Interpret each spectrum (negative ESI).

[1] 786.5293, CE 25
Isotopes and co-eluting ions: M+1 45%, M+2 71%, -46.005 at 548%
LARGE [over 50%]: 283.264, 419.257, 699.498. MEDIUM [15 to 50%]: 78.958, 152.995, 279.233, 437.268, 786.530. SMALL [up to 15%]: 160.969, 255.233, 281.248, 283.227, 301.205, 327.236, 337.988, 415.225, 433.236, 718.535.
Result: Fragments are those of a phosphatidylserine. Mass fits PS 18:0_18:2, C42H78NO10P, as [M-H]-. Chain lengths come from the fragments; sn-positions and double-bond positions are open. Retention 576 s.
Annotated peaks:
- 152.995 = C3H6O5P-
- 279.233 = C18H31O2-
- 283.264 = C18H35O2-
- 415.225 = C21H36O6P-
- 419.257 = C21H40O6P-
- 437.268 = C21H42O7P-
- 699.498 = C39H72O8P- (loss of C3H5NO2)
- 786.530 = precursor

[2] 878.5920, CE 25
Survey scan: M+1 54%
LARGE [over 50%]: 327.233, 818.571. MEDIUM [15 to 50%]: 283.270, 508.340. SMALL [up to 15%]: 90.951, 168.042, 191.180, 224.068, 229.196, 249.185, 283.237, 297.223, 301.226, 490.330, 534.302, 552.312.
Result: Ion C49H85NO10P-, likely [M+HCOO]- of C48H84NO8P; structure open. Retention 577 s.
Annotated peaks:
- 168.042 = C4H11NO4P-
- 229.196 = C17H25-
- 327.233 = C22H31O2-
- 508.340 = C25H51NO7P-
- 818.571 = C47H81NO8P- (loss of C2H4O2)

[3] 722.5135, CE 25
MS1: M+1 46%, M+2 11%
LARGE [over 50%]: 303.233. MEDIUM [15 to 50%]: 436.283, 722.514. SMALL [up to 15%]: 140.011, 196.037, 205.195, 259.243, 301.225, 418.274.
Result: Ion formula C41H73NO7P-; adduct and structure open. Retention 577 s.
Annotated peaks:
- 259.243 = C19H31-
- 303.233 = C20H31O2-
- 436.283 = C21H43NO6P-
- 722.514 = precursor

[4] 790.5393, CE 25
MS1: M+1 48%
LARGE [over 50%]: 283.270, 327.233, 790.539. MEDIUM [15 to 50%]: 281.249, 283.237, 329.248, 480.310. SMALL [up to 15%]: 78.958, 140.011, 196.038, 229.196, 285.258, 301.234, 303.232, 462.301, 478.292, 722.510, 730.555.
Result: phosphatidylethanolamine; PE 18:1_22:5; C45H78NO8P; [M-H]-. Double-bond positions are not determined. Retention 577 s.
Annotated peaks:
- 140.011 = C2H7NO4P-
- 196.038 = C5H11NO5P-
- 229.196 = C17H25-
- 281.249 = C18H33O2-
- 285.258 = C21H33-
- 327.233 = C22H31O2-
- 329.248 = C22H33O2-
- 480.310 = C23H47NO7P-
- 790.539 = precursor

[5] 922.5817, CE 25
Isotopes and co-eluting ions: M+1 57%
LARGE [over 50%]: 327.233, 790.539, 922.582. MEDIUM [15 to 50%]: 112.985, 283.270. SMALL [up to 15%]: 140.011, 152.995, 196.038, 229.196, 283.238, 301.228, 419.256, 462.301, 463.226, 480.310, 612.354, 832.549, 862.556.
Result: Ion formula C48H86NNaO12P-; adduct and structure open. This ion alone may not settle the call. Retention 577 s.
Annotated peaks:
- 112.985 = C2H2NaO4-
- 229.196 = C17H25-
- 327.233 = C22H31O2-
- 462.301 = C30H40NO3-
- 790.539 = C45H77NO8P-
- 832.549 = C47H79NO9P- (loss of CH7NaO3)
- 922.582 = precursor

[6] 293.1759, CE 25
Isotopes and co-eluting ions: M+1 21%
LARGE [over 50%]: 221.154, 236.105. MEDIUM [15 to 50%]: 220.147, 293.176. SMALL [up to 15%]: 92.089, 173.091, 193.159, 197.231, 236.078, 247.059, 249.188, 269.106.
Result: Ion C17H25O4-, likely [M-H]- of C17H26O4; structure open. Retention 578 s.
Ranked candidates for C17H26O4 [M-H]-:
- CC(C)(C)C1=CC(O)(CCC(=O)O)C=C(C(C)(C)C)C1=O: 0.36
- CCOC(=O)C1=CC(O)(C(C)(C)C)C(=O)C(C(C)(C)C)=C1: 0.04
- (3,5-ditert-butyl-4-hydroxyphenyl) 3-hydroxypropanoate, CC(C)(C)c1cc(OC(=O)CCO)cc(C(C)(C)C)c1O: 0.04
- other: 0.56
Annotated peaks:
- 193.159 = C13H21O-
- 220.147 = C14H20O2-•
- 221.154 = C14H21O2- (loss of C3H4O2)
- 236.105 = C13H16O4-•
- 293.176 = precursor

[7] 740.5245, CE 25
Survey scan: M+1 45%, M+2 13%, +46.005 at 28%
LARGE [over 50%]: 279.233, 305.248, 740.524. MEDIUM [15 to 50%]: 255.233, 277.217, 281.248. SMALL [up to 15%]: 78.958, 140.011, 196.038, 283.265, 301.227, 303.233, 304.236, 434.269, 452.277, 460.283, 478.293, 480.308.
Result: Level 3: PE 36:3 | C41H76NO8P | [M-H]-. Retention 578 s.
Annotated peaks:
- 140.011 = C2H7NO4P-
- 255.233 = C16H31O2-
- 277.217 = C18H29O2-
- 279.233 = C18H31O2-
- 281.248 = C18H33O2-
- 283.265 = C18H35O2-
- 305.248 = C20H33O2-
- 452.277 = C21H43NO7P-
- 478.293 = C23H45NO7P-
- 740.524 = precursor

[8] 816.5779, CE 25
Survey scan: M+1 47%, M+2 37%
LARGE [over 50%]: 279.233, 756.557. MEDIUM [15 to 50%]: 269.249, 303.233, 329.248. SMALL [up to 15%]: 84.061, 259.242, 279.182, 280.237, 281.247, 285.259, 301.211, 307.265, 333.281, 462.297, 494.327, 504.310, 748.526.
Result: Level 3: PC 17:0_18:2 | C43H82NO8P | [M+HCOO]-. Chain lengths come from the fragments; sn-positions and double-bond positions are open. Retention 579 s.
Annotated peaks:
- 269.249 = C17H33O2-
- 279.233 = C18H31O2-
- 303.233 = C20H31O2-
- 329.248 = C22H33O2-

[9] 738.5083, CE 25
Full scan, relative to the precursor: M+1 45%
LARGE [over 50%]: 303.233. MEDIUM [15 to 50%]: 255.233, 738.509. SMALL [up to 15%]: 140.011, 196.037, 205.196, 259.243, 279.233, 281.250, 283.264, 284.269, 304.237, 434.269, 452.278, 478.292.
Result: Level 3: PE 16:0_20:4 | C41H74NO8P | [M-H]-. Double-bond positions are not determined. Retention 579 s.
Annotated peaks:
- 255.233 = C16H31O2-
- 259.243 = C19H31-
- 303.233 = C20H31O2-
- 452.278 = C21H43NO7P-
- 738.509 = precursor

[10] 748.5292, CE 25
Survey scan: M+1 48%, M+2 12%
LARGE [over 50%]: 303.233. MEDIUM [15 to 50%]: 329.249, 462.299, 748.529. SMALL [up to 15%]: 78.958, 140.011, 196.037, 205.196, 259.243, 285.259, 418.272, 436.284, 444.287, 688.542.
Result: Ion formula C43H75NO7P-; adduct and structure open. Retention 580 s.
Annotated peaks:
- 259.243 = C19H31-
- 303.233 = C20H31O2-
- 329.249 = C22H33O2-
- 444.287 = C23H43NO5P-
- 462.299 = C23H45NO6P-
- 748.529 = precursor

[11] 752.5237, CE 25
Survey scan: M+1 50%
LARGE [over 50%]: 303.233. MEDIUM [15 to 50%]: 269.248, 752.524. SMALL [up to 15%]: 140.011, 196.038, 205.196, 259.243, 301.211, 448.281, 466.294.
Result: Fragments are those of a phosphatidylethanolamine. Mass fits PE 17:0_20:4, C42H76NO8P, as [M-H]-. Retention 580 s.
Annotated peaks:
- 259.243 = C19H31-
- 269.248 = C17H33O2-
- 303.233 = C20H31O2-
- 466.294 = C22H45NO7P-
- 752.524 = precursor

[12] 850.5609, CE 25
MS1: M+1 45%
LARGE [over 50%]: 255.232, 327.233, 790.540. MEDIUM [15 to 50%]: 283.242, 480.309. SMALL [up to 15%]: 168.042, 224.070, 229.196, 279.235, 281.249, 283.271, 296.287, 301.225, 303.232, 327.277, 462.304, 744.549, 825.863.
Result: Lipid: PC 16:0_22:6 (C46H80NO8P, [M+HCOO]-). Retention 580 s.
Annotated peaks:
- 229.196 = C17H25-
- 255.232 = C16H31O2-
- 281.249 = C18H33O2-
- 283.242 = C21H31-
- 303.232 = C20H31O2-
- 327.233 = C22H31O2-
- 480.309 = C23H47NO7P-
- 790.540 = C45H77NO8P- (loss of C2H4O2)

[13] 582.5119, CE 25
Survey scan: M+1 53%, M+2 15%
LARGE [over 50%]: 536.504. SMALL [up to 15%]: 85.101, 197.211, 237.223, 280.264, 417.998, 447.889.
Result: Ion formula C35H68NO5-; adduct and structure open. Retention 580 s.
Annotated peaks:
- 85.101 = C6H13-
- 237.223 = C16H29O-
- 280.264 = C18H34NO-
- 536.504 = C34H66NO3- (loss of CH2O2)

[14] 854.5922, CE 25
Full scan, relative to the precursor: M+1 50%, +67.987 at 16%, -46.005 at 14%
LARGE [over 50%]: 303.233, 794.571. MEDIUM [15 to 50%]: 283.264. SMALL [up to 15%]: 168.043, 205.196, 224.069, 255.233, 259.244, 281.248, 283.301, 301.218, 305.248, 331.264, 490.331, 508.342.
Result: Lipid: PC 18:0_20:4 (C46H84NO8P, [M+HCOO]-). Double-bond positions are not determined. Retention 581 s.
Annotated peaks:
- 283.264 = C18H35O2-
- 303.233 = C20H31O2-
- 331.264 = C22H35O2-
- 508.342 = C25H51NO7P-
- 794.571 = C45H81NO8P- (loss of C2H4O2)

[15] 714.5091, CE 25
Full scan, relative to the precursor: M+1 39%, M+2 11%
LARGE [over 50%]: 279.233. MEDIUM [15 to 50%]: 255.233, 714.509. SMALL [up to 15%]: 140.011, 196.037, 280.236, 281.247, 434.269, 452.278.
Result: PE 16:0_18:2, C39H74NO8P, [M-H]-; phosphatidylethanolamine by its class-specific fragments. Retention 581 s.
Annotated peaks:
- 255.233 = C16H31O2-
- 279.233 = C18H31O2-
- 452.278 = C21H43NO7P-
- 714.509 = precursor

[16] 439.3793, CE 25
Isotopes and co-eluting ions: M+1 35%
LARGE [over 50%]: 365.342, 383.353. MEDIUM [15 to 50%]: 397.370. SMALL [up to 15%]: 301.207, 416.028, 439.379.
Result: Ion formula C27H51O4-; adduct and structure open. Class: Fatty Acyls. Retention 582 s.
Annotated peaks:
- 365.342 = C24H45O2- (loss of C3H6O2)
- 383.353 = C24H47O3- (loss of C3H4O)
- 439.379 = precursor

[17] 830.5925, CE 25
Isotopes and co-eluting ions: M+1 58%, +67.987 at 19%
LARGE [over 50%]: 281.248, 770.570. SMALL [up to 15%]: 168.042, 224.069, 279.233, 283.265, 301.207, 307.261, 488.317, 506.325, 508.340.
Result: [M+HCOO]- of PC 18:1_18:1, C44H84NO8P (rule-based lipid annotation). Retention 583 s.
Annotated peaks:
- 279.233 = C18H31O2-
- 281.248 = C18H33O2-
- 283.265 = C18H35O2-
- 506.325 = C25H49NO7P-
- 770.570 = C43H81NO8P- (loss of C2H4O2)

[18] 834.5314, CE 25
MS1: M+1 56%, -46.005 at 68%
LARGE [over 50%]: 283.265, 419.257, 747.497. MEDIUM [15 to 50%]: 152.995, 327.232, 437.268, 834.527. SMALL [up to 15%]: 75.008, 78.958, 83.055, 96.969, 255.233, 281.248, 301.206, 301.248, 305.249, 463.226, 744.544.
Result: [M-H]- of PS 18:0_22:6, C46H78NO10P (rule-based lipid annotation). Double-bond positions are not determined. Retention 583 s.
Annotated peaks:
- 152.995 = C3H6O5P-
- 255.233 = C16H31O2-
- 281.248 = C18H33O2-
- 283.265 = C18H35O2-
- 327.232 = C22H31O2-
- 419.257 = C21H40O6P-
- 437.268 = C21H42O7P-
- 463.226 = C25H36O6P-
- 747.497 = C43H72O8P- (loss of C3H5NO2)
- 834.527 = precursor

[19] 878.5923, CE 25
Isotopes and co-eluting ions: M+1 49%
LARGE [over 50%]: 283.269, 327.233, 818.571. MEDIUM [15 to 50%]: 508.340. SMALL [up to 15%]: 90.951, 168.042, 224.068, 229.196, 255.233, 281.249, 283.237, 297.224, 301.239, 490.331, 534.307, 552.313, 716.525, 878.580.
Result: Ion C49H85NO10P-, likely [M+HCOO]- of C48H84NO8P; structure open. Retention 584 s.
Annotated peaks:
- 168.042 = C4H11NO4P-
- 224.068 = C7H15NO5P-
- 229.196 = C17H25-
- 255.233 = C16H31O2-
- 281.249 = C18H33O2-
- 327.233 = C22H31O2-
- 508.340 = C25H51NO7P-
- 818.571 = C47H81NO8P- (loss of C2H4O2)

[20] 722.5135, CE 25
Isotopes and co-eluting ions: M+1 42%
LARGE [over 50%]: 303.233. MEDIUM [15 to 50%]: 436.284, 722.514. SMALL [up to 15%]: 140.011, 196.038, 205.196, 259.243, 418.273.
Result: Ion C41H73NO7P-, likely [M-H]- of C41H74NO7P; structure open. Retention 584 s.
Annotated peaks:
- 259.243 = C19H31-
- 303.233 = C20H31O2-
- 418.273 = C21H41NO5P-
- 436.284 = C21H43NO6P-
- 722.514 = precursor

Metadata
Sample origin: Mus musculus
Instrument: Thermo Q Exactive Plus Orbitrap
Sample: material: liver; time: 3 h NAC; genotype: wild type; treatment: 24 h fasting then N-acetylcysteine; method: negative mode, reversed phase C18; chromatography: Reversed phase; ACQUITY UPLC CSH C18 (100 x 2.1mm,1.7um)
Project: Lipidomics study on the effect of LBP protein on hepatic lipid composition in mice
